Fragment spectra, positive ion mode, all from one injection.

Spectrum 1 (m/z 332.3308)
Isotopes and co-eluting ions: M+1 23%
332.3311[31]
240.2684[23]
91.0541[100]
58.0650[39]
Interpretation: [M]+ of C23H42N: Benzyl-dimethyl-tetradecylammonium, CCCCCCCCCCCCCC[N+](C)(C)Cc1ccccc1, or an isomer much like it. Likely class: Benzene and substituted derivatives. Estimated probability 0.97. Retention 0.7 min. CE 50.
Structure candidates for C23H42N [M]+, most likely first: Benzyl-dimethyl-tetradecylammonium, CCCCCCCCCCCCCC[N+](C)(C)Cc1ccccc1 (0.97); none of these (0.03)
Assigned peaks: 332.3311: C23H42N+ precursor; 240.2684: C16H34N+; 91.0541: C7H7+; 58.0650: C3H8N+

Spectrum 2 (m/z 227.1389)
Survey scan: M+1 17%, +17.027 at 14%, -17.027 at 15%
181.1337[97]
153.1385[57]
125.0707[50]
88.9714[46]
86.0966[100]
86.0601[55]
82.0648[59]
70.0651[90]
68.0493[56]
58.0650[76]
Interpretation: Likely formula C11H18N2O3 ([M+H]+, ion C11H19N2O3+). Likely class: Carboxylic acids and derivatives. Estimated probability 0.95. Retention 0.7 min. CE 50.
Structure candidates for C11H18N2O3 [M+H]+, most likely first: cyclo(L-Leu-L-4-Hyp), CC(C)CC1NC(=O)C2CC(O)CN2C1=O (0.12); CC(C)CC1NC(=O)C2C(O)CCN2C1=O (0.10); CCC(C)C1NC(=O)C2C(O)CCN2C1=O (0.07); CCC(C)C1NC(=O)C2CCC(O)N2C1=O (0.04); Staphyloamide A, CCC(C)C1NC(=O)C2(O)CCCN2C1=O (0.04); none of these (0.63)
Assigned peaks: 181.1337: C10H17N2O+; 153.1385: C9H17N2+; 125.0707: C6H9N2O+; 86.0966: C5H12N+; 86.0601: C4H8NO+; 82.0648: C5H8N+; 70.0651: C4H8N+; 68.0493: C4H6N+; 58.0650: C3H8N+

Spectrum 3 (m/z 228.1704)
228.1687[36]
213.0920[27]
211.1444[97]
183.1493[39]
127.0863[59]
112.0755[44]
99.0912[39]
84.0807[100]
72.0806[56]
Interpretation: Ion formula C11H22N3O2+; adduct and structure open. Estimated probability 0.97. Retention 0.7 min. CE 50.
Assigned peaks: 228.1687: C11H22N3O2+ precursor; 211.1444: C11H19N2O2+; 183.1493: C10H19N2O+; 127.0863: C6H11N2O+; 112.0755: C6H10NO+; 99.0912: C5H11N2+; 84.0807: C5H10N+; 72.0806: C4H10N+

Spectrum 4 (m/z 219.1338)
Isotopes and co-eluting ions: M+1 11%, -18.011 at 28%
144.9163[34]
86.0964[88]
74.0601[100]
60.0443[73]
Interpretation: Likely formula C9H18N2O4 ([M+H]+, ion C9H19N2O4+). Likely class: Carboxylic acids and derivatives. Estimated probability 0.91. Retention 0.7 min. CE 50.
Structure candidates for C9H18N2O4 [M+H]+, most likely first: Serylleucine, CC(C)CC(NC(=O)C(N)CO)C(=O)O (0.29); none of these (0.71)
Assigned peaks: 86.0964: C5H12N+; 74.0601: C3H8NO+; 60.0443: C2H6NO+

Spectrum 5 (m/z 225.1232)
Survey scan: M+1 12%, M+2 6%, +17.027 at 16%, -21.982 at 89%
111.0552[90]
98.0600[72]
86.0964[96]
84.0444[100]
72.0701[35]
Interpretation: Ion formula C11H17N2O3+; adduct and structure open. Estimated probability 0.99. Retention 0.7 min. CE 50.
Assigned peaks: 111.0552: C5H7N2O+; 98.0600: C5H8NO+; 86.0964: C5H12N+; 84.0444: C4H6NO+

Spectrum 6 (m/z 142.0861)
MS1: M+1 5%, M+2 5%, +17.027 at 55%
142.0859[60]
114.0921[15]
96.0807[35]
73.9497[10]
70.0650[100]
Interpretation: Ion formula C7H12NO2+; adduct and structure open. Estimated probability 1.00. Retention 0.7 min. CE 50.
Structure candidates for C7H11NO2 [M+H]+, most likely first: CC1OC(=O)C2CCCN12 (0.14); none of these (0.86)
Assigned peaks: 142.0859: C7H12NO2+ precursor; 114.0921: C6H12NO+; 96.0807: C6H10N+; 70.0650: C4H8N+

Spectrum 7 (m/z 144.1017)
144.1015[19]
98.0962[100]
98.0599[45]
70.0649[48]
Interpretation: Ion formula C7H14NO2+; adduct and structure open. Likely class: Carboxylic acids and derivatives. Estimated probability 1.00. Retention 0.7 min. CE 50.
Assigned peaks: 144.1015: C7H14NO2+ precursor; 98.0962: C6H12N+; 98.0599: C5H8NO+; 70.0649: C4H8N+

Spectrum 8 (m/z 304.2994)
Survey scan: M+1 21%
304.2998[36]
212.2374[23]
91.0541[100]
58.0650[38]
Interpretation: Ion formula C21H38N+; adduct and structure open. Likely class: Benzene and substituted derivatives. Estimated probability 1.00. Retention 0.7 min. CE 50.
Assigned peaks: 304.2998: C21H38N+ precursor; 212.2374: C14H30N+; 91.0541: C7H7+; 58.0650: C3H8N+

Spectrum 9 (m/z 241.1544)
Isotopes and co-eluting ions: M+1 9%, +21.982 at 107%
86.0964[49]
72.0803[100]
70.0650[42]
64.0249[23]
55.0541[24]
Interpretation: Ion formula C12H21N2O3+; adduct and structure open. Estimated probability 0.94. Retention 0.7 min. CE 50.
Assigned peaks: 86.0964: C5H12N+; 72.0803: C4H10N+; 70.0650: C4H8N+; 55.0541: C4H7+

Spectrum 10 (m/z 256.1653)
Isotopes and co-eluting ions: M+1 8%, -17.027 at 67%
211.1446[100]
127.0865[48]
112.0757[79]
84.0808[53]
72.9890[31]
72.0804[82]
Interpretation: Ion formula C12H22N3O3+; adduct and structure open. Likely class: Carboxylic acids and derivatives. Estimated probability 0.99. Retention 0.7 min. CE 50.
Assigned peaks: 211.1446: C11H19N2O2+; 127.0865: C6H11N2O+; 112.0757: C6H10NO+; 84.0808: C5H10N+; 72.0804: C4H10N+

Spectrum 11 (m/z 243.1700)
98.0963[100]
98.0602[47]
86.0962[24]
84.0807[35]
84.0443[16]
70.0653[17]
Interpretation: Ion formula C12H23N2O3+; adduct and structure open. Estimated probability 0.96. Retention 0.7 min. CE 50.
Assigned peaks: 98.0963: C6H12N+; 98.0602: C5H8NO+; 86.0962: C5H12N+; 84.0807: C5H10N+; 84.0443: C4H6NO+; 70.0653: C4H8N+

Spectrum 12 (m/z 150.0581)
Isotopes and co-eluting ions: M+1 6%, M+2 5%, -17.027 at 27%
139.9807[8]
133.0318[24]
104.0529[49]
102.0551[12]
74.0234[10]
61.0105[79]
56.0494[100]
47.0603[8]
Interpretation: [M+H]+ of Methionine (C5H11NO2S); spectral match. CSCCC(N)C(=O)O. Class: Organic acids and derivatives > Carboxylic acids and derivatives. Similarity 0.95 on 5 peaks. Retention 0.7 min. CE 50.
Assigned peaks: 133.0318: C5H9O2S+; 104.0529: C4H10NS+; 102.0551: C4H8NO2+; 61.0105: C2H5S+; 56.0494: C3H6N+

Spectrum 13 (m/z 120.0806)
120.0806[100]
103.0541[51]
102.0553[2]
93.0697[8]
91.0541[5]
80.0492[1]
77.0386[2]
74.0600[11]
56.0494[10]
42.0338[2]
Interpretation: Ion formula C8H10N+; adduct and structure open. Possibly formed in the source. Estimated probability 1.00. Retention 0.7 min. CE 50.
Assigned peaks: 120.0806: C8H10N+ precursor; 103.0541: C8H7+; 93.0697: C7H9+; 91.0541: C7H7+; 77.0386: C6H5+; 56.0494: C3H6N+; 42.0338: C2H4N+

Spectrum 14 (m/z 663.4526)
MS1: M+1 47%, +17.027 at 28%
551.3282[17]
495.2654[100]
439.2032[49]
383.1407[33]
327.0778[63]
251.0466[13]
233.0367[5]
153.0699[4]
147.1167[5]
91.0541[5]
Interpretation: No confident match or formula. Retention 0.7 min. CE 50.

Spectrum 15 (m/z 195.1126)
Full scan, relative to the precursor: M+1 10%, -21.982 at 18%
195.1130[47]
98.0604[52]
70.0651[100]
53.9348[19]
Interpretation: Ion formula C10H15N2O2+; adduct and structure open. Estimated probability 0.99. Retention 0.7 min. CE 50.
Assigned peaks: 195.1130: C10H15N2O2+ precursor; 98.0604: C5H8NO+; 70.0651: C4H8N+

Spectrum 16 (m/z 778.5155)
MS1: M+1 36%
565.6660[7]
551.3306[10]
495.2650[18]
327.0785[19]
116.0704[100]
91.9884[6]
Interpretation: No annotation. Retention 0.7 min. CE 50.

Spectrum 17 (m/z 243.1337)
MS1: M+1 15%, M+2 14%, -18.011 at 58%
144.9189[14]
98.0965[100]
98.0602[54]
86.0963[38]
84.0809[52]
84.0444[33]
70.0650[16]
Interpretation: Ion formula C11H19N2O4+; adduct and structure open. Estimated probability 0.99. Retention 0.7 min. CE 50.
Assigned peaks: 98.0965: C6H12N+; 98.0602: C5H8NO+; 86.0963: C5H12N+; 84.0809: C5H10N+; 84.0444: C4H6NO+; 70.0650: C4H8N+

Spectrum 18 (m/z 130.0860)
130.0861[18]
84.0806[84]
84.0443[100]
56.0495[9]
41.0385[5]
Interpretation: Ion formula C6H12NO2+; adduct and structure open. Likely class: Carboxylic acids and derivatives. Possibly formed in the source. Estimated probability 1.00. Retention 0.7 min. CE 50.
Assigned peaks: 130.0861: C6H12NO2+ precursor; 84.0806: C5H10N+; 84.0443: C4H6NO+; 56.0495: C3H6N+; 41.0385: C3H5+

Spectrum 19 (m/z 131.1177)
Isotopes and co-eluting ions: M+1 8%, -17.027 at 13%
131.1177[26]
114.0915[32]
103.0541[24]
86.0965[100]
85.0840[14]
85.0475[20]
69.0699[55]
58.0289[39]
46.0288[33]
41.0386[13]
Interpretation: Likely formula C6H14N2O ([M+H]+, ion C6H15N2O+). Likely class: Carboxylic acids and derivatives. Estimated probability 0.97. Retention 0.7 min. CE 50.
Structure candidates for C6H14N2O [M+H]+, most likely first: N-(5-aminopentyl)formamide, NCCCCCNC=O (0.45); none of these (0.55)
Assigned peaks: 131.1177: C6H15N2O+ precursor; 114.0915: C6H12NO+; 86.0965: C5H12N+; 69.0699: C5H9+; 58.0289: C2H4NO+; 46.0288: CH4NO+; 41.0386: C3H5+

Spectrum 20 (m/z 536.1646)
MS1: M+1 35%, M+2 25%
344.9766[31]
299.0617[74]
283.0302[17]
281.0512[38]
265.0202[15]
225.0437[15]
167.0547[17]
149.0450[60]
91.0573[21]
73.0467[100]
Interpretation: No annotation. Retention 0.7 min. CE 50.

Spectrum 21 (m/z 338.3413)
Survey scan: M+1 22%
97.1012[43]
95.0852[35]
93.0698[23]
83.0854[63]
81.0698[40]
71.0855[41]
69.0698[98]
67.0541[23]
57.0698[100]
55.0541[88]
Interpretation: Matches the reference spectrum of FA 22:1 amide: C22H43NO, ion [M+H]+. Compound class: fatty acid amide. Retention 0.7 min. CE 50.
Assigned peaks: 97.1012: C7H13+; 95.0852: C7H11+; 93.0698: C7H9+; 83.0854: C6H11+; 81.0698: C6H9+; 71.0855: C5H11+; 69.0698: C5H9+; 67.0541: C5H7+; 57.0698: C4H9+; 55.0541: C4H7+

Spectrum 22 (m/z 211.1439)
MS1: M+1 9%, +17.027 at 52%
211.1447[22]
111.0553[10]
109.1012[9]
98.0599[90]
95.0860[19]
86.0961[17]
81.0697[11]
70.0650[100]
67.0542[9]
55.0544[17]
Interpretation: Ion formula C11H19N2O2+; adduct and structure open. Likely class: Carboxylic acids and derivatives. Estimated probability 1.00. Retention 0.7 min. CE 50.
Assigned peaks: 211.1447: C11H19N2O2+ precursor; 111.0553: C5H7N2O+; 109.1012: C8H13+; 98.0599: C5H8NO+; 95.0860: C7H11+; 86.0961: C5H12N+; 81.0697: C6H9+; 70.0650: C4H8N+; 67.0542: C5H7+; 55.0544: C4H7+

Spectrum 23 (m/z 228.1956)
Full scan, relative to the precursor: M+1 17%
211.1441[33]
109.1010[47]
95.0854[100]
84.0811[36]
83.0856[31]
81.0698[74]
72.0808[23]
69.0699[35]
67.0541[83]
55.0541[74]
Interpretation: Likely formula C13H25NO2 ([M+H]+, ion C13H26NO2+). Estimated probability 0.91. Retention 0.7 min. CE 50.
Structure candidates for C13H25NO2 [M+H]+, most likely first: 13-aminotridec-8-enoic acid, NCCCCC=CCCCCCCC(=O)O (0.29); 2-aminotridec-12-enoic acid, C=CCCCCCCCCCC(N)C(=O)O (0.04); 12-oxotridecanamide, CC(=O)CCCCCCCCCCC(N)=O (0.03); none of these (0.64)
Assigned peaks: 109.1010: C8H13+; 95.0854: C7H11+; 84.0811: C5H10N+; 83.0856: C6H11+; 81.0698: C6H9+; 72.0808: C4H10N+; 69.0699: C5H9+; 67.0541: C5H7+; 55.0541: C4H7+

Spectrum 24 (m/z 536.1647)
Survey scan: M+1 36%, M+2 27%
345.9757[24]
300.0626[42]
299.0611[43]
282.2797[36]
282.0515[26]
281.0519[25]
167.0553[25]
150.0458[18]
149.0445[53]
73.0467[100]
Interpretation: No annotation. Retention 0.7 min. CE 50.

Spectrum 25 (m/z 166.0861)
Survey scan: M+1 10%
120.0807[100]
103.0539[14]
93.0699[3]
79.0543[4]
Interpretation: Phenylalanine, NC(Cc1ccccc1)C(=O)O; C9H11NO2, [M+H]+. No standard was run. Likely class: Carboxylic acids and derivatives. Estimated probability 0.95. Retention 0.7 min. CE 50.
Structure candidates for C9H11NO2 [M+H]+, most likely first: Phenylalanine, NC(Cc1ccccc1)C(=O)O (0.95); none of these (0.05)
Assigned peaks: 120.0807: C8H10N+ phenylalanine immonium; 103.0539: C8H7+

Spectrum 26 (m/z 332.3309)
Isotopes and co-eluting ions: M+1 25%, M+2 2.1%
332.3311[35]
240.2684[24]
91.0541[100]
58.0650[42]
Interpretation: Ion formula C23H42N+; adduct and structure open. Likely class: Benzene and substituted derivatives. Estimated probability 1.00. Retention 0.7 min. CE 50.
Assigned peaks: 332.3311: C23H42N+ precursor; 240.2684: C16H34N+; 91.0541: C7H7+; 58.0650: C3H8N+

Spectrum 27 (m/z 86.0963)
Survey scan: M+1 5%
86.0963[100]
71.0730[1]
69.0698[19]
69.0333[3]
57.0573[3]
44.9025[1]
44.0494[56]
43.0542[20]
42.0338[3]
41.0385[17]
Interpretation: Ion formula C5H12N+; adduct and structure open. Estimated probability 1.00. Retention 0.7 min. CE 50.
Assigned peaks: 86.0963: C5H12N+ precursor; 69.0698: C5H9+; 44.0494: C2H6N+; 43.0542: C3H7+; 42.0338: C2H4N+; 41.0385: C3H5+

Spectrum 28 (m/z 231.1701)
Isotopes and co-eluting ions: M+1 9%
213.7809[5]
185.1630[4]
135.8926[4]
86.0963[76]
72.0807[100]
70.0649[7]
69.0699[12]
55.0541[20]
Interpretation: Formula C11H22N2O3, ion [M+H]+. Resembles ValylIsoleucine (C(C)C(C)C(NC(=O)C(N)C(C)C)C(=O)O) but not peak for peak; possibly an isomer. Compound class: Organic acids and derivatives / Carboxylic acids and derivatives. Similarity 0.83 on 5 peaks. Retention 0.7 min. CE 50.
Assigned peaks: 86.0963: C5H12N+; 72.0807: C4H10N+; 70.0649: C4H8N+; 55.0541: C4H7+

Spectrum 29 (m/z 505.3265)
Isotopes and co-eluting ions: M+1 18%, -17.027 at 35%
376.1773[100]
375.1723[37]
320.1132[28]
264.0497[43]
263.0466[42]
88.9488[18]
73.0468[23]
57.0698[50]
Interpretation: Unknown. Retention 0.7 min. CE 50.

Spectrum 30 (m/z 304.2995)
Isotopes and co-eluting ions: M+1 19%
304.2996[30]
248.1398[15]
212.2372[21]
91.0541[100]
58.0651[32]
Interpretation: [M]+ of C21H38N: Benzododecinium, CCCCCCCCCCCC[N+](C)(C)Cc1ccccc1, or an isomer much like it. Likely class: Benzene and substituted derivatives. Estimated probability 0.96. Retention 0.7 min. CE 50.
Structure candidates for C21H38N [M]+, most likely first: Benzododecinium, CCCCCCCCCCCC[N+](C)(C)Cc1ccccc1 (0.96); none of these (0.04)
Assigned peaks: 304.2996: C21H38N+ precursor; 212.2372: C14H30N+; 91.0541: C7H7+; 58.0651: C3H8N+

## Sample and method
Source: Escherichia coli
MS platform: Thermo Orbitrap Exploris 240
Material: culture supernatant
Dose: 4x MIC
Strain: clinical isolate
Time: 4 h
Title: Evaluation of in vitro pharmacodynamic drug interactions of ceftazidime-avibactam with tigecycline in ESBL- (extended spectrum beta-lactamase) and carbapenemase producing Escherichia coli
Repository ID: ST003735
